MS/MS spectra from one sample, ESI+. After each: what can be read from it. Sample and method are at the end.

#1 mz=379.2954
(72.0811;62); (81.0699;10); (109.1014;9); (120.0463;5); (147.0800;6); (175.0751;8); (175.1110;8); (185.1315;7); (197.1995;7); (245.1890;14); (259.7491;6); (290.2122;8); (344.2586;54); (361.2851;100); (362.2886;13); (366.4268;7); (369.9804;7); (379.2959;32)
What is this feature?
C22H39N2O3+; most likely C22H38N2O3 as [M+H]+. No structure assigned. (p = 0.87). Retention time: 4.6 min.
Fragment ions: 72.0811 = C4H10N+; 81.0699 = C6H9+; 109.1014 = C8H13+; 147.0800 = C10H11O+; 175.0751 = C11H11O2+; 175.1110 = C12H15O+; 185.1315 = C14H17+; 245.1890 = C17H25O+; 290.2122 = C18H28NO2+ loss of C4H11NO; 344.2586 = C22H34NO2+ loss of H2O + NH3; 361.2851 = C22H37N2O2+ loss of H2O; 379.2959 = C22H39N2O3+ (precursor)

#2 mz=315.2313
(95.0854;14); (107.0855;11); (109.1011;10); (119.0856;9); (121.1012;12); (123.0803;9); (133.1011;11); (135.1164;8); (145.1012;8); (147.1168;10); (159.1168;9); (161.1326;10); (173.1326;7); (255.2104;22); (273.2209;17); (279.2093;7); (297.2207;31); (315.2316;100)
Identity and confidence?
The ion is C21H31O2+. (p = 1.00). Retention time: 4.8 min.
Fragment ions: 95.0854 = C7H11+; 107.0855 = C8H11+; 109.1011 = C8H13+; 119.0856 = C9H11+; 121.1012 = C9H13+; 123.0803 = C8H11O+; 133.1011 = C10H13+; 135.1164 = C10H15+; 145.1012 = C11H13+; 147.1168 = C11H15+; 159.1168 = C12H15+; 161.1326 = C12H17+; 173.1326 = C13H17+; 255.2104 = C19H27+ loss of C2H4O2; 273.2209 = C19H29O+ loss of C2H2O; 297.2207 = C21H29O+ loss of H2O; 315.2316 = C21H31O2+ (precursor)

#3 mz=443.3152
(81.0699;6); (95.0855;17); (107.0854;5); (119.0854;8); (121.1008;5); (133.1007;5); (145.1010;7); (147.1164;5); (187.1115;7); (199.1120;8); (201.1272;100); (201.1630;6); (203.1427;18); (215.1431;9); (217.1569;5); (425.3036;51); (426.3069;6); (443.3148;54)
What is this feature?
The ion is C28H43O4+. (p = 0.99). Retention time: 4.8 min.
Fragment ions: 81.0699 = C6H9+; 95.0855 = C7H11+; 107.0854 = C8H11+; 119.0854 = C9H11+; 121.1008 = C9H13+; 133.1007 = C10H13+; 145.1010 = C11H13+; 147.1164 = C11H15+; 187.1115 = C13H15O+; 199.1120 = C14H15O+; 201.1272 = C14H17O+; 201.1630 = C15H21+; 203.1427 = C14H19O+; 215.1431 = C15H19O+; 425.3036 = C28H41O3+ loss of H2O; 443.3148 = C28H43O4+ (precursor)

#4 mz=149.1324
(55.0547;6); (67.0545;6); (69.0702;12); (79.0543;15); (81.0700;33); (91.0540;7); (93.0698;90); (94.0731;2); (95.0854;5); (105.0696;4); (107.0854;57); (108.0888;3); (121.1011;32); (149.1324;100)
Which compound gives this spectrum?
The ion is C11H17+. (p = 1.00). Retention time: 4.9 min.
Fragment ions: 55.0547 = C4H7+ loss of C7H10; 67.0545 = C5H7+ loss of C6H10; 69.0702 = C5H9+ loss of C6H8; 79.0543 = C6H7+ loss of C5H10; 81.0700 = C6H9+ loss of C5H8; 91.0540 = C7H7+ loss of C4H10; 93.0698 = C7H9+ loss of C4H8; 95.0854 = C7H11+ loss of C4H6; 107.0854 = C8H11+ loss of C3H6; 121.1011 = C9H13+ loss of C2H4; 149.1324 = C11H17+ (precursor)

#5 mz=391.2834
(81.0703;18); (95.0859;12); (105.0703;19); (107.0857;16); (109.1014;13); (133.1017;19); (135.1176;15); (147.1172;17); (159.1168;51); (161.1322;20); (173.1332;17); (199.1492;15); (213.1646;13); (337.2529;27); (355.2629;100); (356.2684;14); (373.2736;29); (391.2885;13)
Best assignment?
C24H39O4+; most likely C24H38O4 as [M+H]+. No structure assigned. (p = 0.80). Retention time: 4.7 min.
Fragment ions: 81.0703 = C6H9+; 95.0859 = C7H11+; 105.0703 = C8H9+; 107.0857 = C8H11+; 109.1014 = C8H13+; 133.1017 = C10H13+; 135.1176 = C10H15+; 147.1172 = C11H15+; 159.1168 = C12H15+; 161.1322 = C12H17+; 173.1332 = C13H17+; 213.1646 = C16H21+; 337.2529 = C24H33O+ loss of 3 H2O; 355.2629 = C24H35O2+ loss of 2 H2O; 373.2736 = C24H37O3+ loss of H2O; 391.2885 = C24H39O4+ (precursor)
Ranked candidates for C24H38O4 [M+H]+: 9% CC(CCC(=O)O)C1CCC2C3CC(=O)C4CC(O)CCC4(C)C3CCC12C; 5% 3beta,7beta-Dihydroxychol-5-en-24-oic Acid, CC(CCC(=O)O)C1CCC2C3C(O)C=C4CC(O)CCC4(C)C3CCC12C; 86% something else

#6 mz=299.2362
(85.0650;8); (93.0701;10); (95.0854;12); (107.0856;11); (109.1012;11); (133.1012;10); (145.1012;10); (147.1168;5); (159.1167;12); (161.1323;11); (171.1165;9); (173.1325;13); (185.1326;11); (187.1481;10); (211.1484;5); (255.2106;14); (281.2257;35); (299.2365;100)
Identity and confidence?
The ion is C21H31O+. (p = 1.00). Retention time: 4.9 min.
Fragment ions: 85.0650 = C5H9O+; 93.0701 = C7H9+; 95.0854 = C7H11+; 107.0856 = C8H11+; 109.1012 = C8H13+; 133.1012 = C10H13+; 145.1012 = C11H13+; 147.1168 = C11H15+; 159.1167 = C12H15+; 161.1323 = C12H17+; 171.1165 = C13H15+; 173.1325 = C13H17+; 185.1326 = C14H17+; 187.1481 = C14H19+; 211.1484 = C16H19+ loss of C5H12O; 255.2106 = C19H27+ loss of C2H4O; 281.2257 = C21H29+ loss of H2O; 299.2365 = C21H31O+ (precursor)

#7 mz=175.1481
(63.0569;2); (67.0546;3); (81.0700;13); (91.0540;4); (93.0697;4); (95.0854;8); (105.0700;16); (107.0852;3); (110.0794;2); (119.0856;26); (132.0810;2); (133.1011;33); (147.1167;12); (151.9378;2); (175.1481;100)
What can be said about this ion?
The ion is C13H19+. (p = 1.00). Retention time: 4.7 min.
Fragment ions: 67.0546 = C5H7+; 81.0700 = C6H9+ loss of C7H10; 91.0540 = C7H7+ loss of C6H12; 93.0697 = C7H9+ loss of C6H10; 95.0854 = C7H11+ loss of C6H8; 105.0700 = C8H9+ loss of C5H10; 107.0852 = C8H11+ loss of C5H8; 119.0856 = C9H11+ loss of C4H8; 133.1011 = C10H13+ loss of C3H6; 147.1167 = C11H15+ loss of C2H4; 175.1481 = C13H19+ (precursor)

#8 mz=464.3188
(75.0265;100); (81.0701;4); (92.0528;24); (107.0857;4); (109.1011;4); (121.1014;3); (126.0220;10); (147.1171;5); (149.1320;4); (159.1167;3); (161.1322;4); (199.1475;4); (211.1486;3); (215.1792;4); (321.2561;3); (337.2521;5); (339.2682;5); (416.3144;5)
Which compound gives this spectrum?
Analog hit: a known compound | CSCCNC1CCC2(C)C(C1)CC(O)C1C2CC(O)C2(C)C(C(C)CCC(=O)O)CCC12 | [M+H]+ | delta -18.0106 | -H2O. Ion formula C27H46NO3S+. Likely change: water lost: an anhydro form, or an in-source dehydration ion of the same compound. The formula is firmer than the structure. Retention time: 4.7 min.
Fragment ions: 75.0265 = C3H7S+; 81.0701 = C6H9+; 92.0528 = C3H10NS+; 107.0857 = C8H11+; 109.1011 = C8H13+; 121.1014 = C9H13+; 147.1171 = C11H15+; 149.1320 = C11H17+; 159.1167 = C12H15+; 161.1322 = C12H17+; 199.1475 = C15H19+; 211.1486 = C16H19+; 337.2521 = C24H33O+

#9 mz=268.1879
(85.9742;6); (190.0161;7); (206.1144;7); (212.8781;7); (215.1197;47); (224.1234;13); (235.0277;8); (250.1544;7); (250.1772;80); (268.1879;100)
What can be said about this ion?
Unassigned. Retention time: 4.7 min.

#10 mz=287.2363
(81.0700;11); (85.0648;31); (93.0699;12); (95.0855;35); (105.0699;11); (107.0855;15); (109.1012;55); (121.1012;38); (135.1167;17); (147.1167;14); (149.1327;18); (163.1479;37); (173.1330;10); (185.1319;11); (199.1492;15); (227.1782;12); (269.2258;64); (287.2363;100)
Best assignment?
The ion is C20H31O+. (p = 1.00). Retention time: 4.8 min.
Fragment ions: 81.0700 = C6H9+; 85.0648 = C5H9O+; 93.0699 = C7H9+; 95.0855 = C7H11+; 105.0699 = C8H9+; 107.0855 = C8H11+; 109.1012 = C8H13+; 121.1012 = C9H13+; 135.1167 = C10H15+; 147.1167 = C11H15+; 149.1327 = C11H17+; 163.1479 = C12H19+; 173.1330 = C13H17+; 185.1319 = C14H17+; 269.2258 = C20H29+ loss of H2O; 287.2363 = C20H31O+ (precursor)

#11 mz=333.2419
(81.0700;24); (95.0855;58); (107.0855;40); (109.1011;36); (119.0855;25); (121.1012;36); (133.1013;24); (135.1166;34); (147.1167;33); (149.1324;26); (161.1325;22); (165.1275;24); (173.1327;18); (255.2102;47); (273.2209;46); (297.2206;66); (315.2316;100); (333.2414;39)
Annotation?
C21H33O3+; most likely C21H32O3 as [M+H]+. No structure assigned. (p = 0.87). Retention time: 4.8 min.
Fragment ions: 81.0700 = C6H9+; 95.0855 = C7H11+; 107.0855 = C8H11+; 109.1011 = C8H13+; 119.0855 = C9H11+; 121.1012 = C9H13+; 133.1013 = C10H13+; 135.1166 = C10H15+; 147.1167 = C11H15+; 149.1324 = C11H17+; 161.1325 = C12H17+; 165.1275 = C11H17O+; 173.1327 = C13H17+; 255.2102 = C19H27+ loss of C2H6O3; 273.2209 = C19H29O+ loss of C2H4O2; 297.2206 = C21H29O+ loss of 2 H2O; 315.2316 = C21H31O2+ loss of H2O; 333.2414 = C21H33O3+ (precursor)
Ranked candidates for C21H32O3 [M+H]+: 24% Alfaxalone, CC(=O)C1CCC2C3CCC4CC(O)CCC4(C)C3C(=O)CC12C; 6% CC(=O)C1CCC2C3CCC4CCC(O)CC4(C)C3C(=O)CC12C; 5% CC(=O)C1CCC2C3CCC4CCCC(O)C4(C)C3C(=O)CC12C; 5% CC(=O)C1CCC2C3CCC4CC(O)C(=O)CC4(C)C3CCC12C; 3% CC(=O)C1CCC2(C)C(CCC3C4CCC(=O)OC4(C)CCC32)C1 (in silico); 57% something else

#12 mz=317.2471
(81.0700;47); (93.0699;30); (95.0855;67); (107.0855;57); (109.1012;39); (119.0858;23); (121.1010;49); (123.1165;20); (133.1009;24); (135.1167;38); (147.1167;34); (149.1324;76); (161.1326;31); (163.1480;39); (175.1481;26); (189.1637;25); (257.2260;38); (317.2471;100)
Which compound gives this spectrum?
The ion is C21H33O2+. (p = 1.00). Retention time: 4.9 min.
Fragment ions: 81.0700 = C6H9+; 93.0699 = C7H9+; 95.0855 = C7H11+; 107.0855 = C8H11+; 109.1012 = C8H13+; 119.0858 = C9H11+; 121.1010 = C9H13+; 123.1165 = C9H15+; 133.1009 = C10H13+; 135.1167 = C10H15+; 147.1167 = C11H15+; 149.1324 = C11H17+; 161.1326 = C12H17+; 163.1480 = C12H19+; 175.1481 = C13H19+; 189.1637 = C14H21+; 257.2260 = C19H29+ loss of C2H4O2; 317.2471 = C21H33O2+ (precursor)

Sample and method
Sample origin: Rattus
Acquired on: Q Exactive
Preparation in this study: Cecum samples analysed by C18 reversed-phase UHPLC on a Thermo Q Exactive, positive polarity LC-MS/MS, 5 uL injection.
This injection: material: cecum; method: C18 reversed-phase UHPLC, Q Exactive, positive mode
Project: SEED - Rat Cecum
Accession: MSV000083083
